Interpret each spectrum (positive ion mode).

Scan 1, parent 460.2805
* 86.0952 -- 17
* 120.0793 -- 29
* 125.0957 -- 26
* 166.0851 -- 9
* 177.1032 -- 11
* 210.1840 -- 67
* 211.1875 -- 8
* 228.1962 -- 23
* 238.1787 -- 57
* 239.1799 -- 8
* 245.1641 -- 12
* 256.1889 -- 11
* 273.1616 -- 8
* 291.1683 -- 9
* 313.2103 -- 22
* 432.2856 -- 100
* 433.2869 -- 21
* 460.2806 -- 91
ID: Likely formula C25H37N3O5 ([M+H]+, ion C25H38N3O5+). (p = 0.91). Elutes at 5.3 min.
Annotated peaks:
  86.0952 = C5H12N+
  120.0793 = C8H10N+
  125.0957 = C8H13O+
  166.0851 = C9H12NO2+
  210.1840 = C13H24NO+
  238.1787 = C14H24NO2+
  245.1641 = C15H21N2O+
  256.1889 = C14H26NO3+
  291.1683 = C16H23N2O3+
  313.2103 = C16H29N2O4+
  432.2856 = C24H38N3O4+
  460.2806 = C25H38N3O5+ precursor

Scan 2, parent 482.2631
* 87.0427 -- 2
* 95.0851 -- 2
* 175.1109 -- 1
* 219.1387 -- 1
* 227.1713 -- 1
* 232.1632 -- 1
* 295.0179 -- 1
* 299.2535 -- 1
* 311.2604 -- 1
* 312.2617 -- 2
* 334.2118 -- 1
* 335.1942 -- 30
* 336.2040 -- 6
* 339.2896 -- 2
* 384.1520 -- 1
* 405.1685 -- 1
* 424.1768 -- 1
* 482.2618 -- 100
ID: Likely formula C25H37N3O5 ([M+Na]+, ion C25H37N3NaO5+). Another ion of the same compound would help confirm this. (p = 0.91). Elutes at 5.3 min.
Annotated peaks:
  87.0427 = C4H7O2+
  95.0851 = C7H11+
  175.1109 = C12H15O+
  232.1632 = C10H22N3O3+
  384.1520 = C18H23N3NaO5+
  482.2618 = C25H37N3NaO5+ precursor

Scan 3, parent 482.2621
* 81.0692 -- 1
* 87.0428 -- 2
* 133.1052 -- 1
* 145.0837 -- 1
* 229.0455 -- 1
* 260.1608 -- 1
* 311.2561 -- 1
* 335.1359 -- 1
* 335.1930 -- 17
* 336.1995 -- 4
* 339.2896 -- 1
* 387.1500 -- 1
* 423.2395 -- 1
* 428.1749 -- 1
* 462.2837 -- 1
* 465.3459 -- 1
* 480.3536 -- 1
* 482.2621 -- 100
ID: Likely formula C25H37N3O5 ([M+Na]+, ion C25H37N3NaO5+). Another ion of the same compound would help confirm this. (p = 0.92). Elutes at 5.3 min.
Annotated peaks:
  87.0428 = C4H7O2+
  311.2561 = C19H35O3+
  482.2621 = C25H37N3NaO5+ precursor

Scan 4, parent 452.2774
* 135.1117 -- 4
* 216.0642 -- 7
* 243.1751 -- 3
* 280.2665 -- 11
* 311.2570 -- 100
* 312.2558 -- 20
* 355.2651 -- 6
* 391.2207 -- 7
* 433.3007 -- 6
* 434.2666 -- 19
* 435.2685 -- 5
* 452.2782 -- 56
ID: LPE 16:1, C21H42NO7P, [M+H]+; lysophosphatidylethanolamine by its class-specific fragments. The chain is known only by its carbons and double bonds. Elutes at 5.4 min.
Annotated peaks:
  311.2570 = C19H35O3+
  391.2207 = C19H36O6P+
  434.2666 = C21H41NO6P+
  452.2782 = C21H43NO7P+ precursor

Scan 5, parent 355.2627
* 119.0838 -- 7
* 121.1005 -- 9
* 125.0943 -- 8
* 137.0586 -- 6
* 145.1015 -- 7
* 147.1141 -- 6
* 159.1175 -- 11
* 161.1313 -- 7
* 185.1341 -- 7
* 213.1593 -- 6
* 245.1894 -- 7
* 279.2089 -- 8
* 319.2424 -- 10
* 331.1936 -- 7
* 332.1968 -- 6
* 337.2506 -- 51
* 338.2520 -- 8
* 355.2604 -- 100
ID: Composition C24H35O2+; not identified further. (p = 0.99). Elutes at 5.4 min.
Annotated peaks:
  119.0838 = C9H11+
  121.1005 = C9H13+
  125.0943 = C8H13O+
  137.0586 = C8H9O2+
  161.1313 = C12H17+
  245.1894 = C17H25O+
  279.2089 = C21H27+
  337.2506 = C24H33O+
  355.2604 = C24H35O2+ precursor

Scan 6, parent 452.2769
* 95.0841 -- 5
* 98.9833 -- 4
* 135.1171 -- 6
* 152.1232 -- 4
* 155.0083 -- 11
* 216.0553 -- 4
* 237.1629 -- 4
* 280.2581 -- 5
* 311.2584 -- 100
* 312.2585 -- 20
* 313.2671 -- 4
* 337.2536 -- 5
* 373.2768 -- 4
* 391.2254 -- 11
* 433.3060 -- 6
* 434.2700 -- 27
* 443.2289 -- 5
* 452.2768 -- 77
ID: Fragments are those of a lysophosphatidylethanolamine. Mass fits LPE 16:1, C21H42NO7P, as [M+H]+. Elutes at 5.4 min.
Annotated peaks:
  95.0841 = C7H11+
  98.9833 = H4O4P+
  135.1171 = C10H15+
  237.1629 = C18H21+
  311.2584 = C19H35O3+
  452.2768 = C21H43NO7P+ precursor

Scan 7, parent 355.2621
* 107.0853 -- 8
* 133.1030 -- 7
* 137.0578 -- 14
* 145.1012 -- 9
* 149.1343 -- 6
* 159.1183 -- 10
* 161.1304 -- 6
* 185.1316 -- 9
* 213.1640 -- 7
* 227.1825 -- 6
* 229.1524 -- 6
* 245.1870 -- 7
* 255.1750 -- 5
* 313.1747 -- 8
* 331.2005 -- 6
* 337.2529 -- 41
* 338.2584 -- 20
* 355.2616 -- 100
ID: Composition C24H35O2+; not identified further. (p = 0.99). Elutes at 5.4 min.
Annotated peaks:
  107.0853 = C8H11+
  145.1012 = C11H13+
  185.1316 = C14H17+
  213.1640 = C16H21+
  245.1870 = C17H25O+
  337.2529 = C24H33O+
  338.2584 = C24H34O+•
  355.2616 = C24H35O2+ precursor

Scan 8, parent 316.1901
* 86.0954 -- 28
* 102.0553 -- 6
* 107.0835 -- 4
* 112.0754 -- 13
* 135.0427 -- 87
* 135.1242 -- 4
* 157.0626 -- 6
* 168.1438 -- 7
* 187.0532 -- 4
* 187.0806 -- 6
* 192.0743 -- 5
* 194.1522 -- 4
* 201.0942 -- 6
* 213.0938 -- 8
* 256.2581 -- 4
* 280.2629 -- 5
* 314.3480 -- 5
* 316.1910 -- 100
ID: Likely formula C19H25NO3 ([M+H]+, ion C19H26NO3+). (p = 0.92). Elutes at 5.5 min.
Annotated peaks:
  86.0954 = C5H12N+
  102.0553 = C4H8NO2+
  112.0754 = C6H10NO+
  135.0427 = C8H7O2+
  194.1522 = C12H20NO+
  316.1910 = C19H26NO3+ precursor
Candidates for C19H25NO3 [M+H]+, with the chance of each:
  piperettine, O=C(CCCCC=Cc1ccc2c(c1)OCO2)N1CCCCC1 20%
  none of these 80%

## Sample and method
Organism or sample type: Homo sapiens
Mass spectrometer: maXis
Study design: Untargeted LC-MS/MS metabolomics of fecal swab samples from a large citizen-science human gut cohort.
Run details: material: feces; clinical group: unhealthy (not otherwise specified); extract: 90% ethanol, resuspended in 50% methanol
Project: AmericanGut3K dataset
Keywords: Fecal
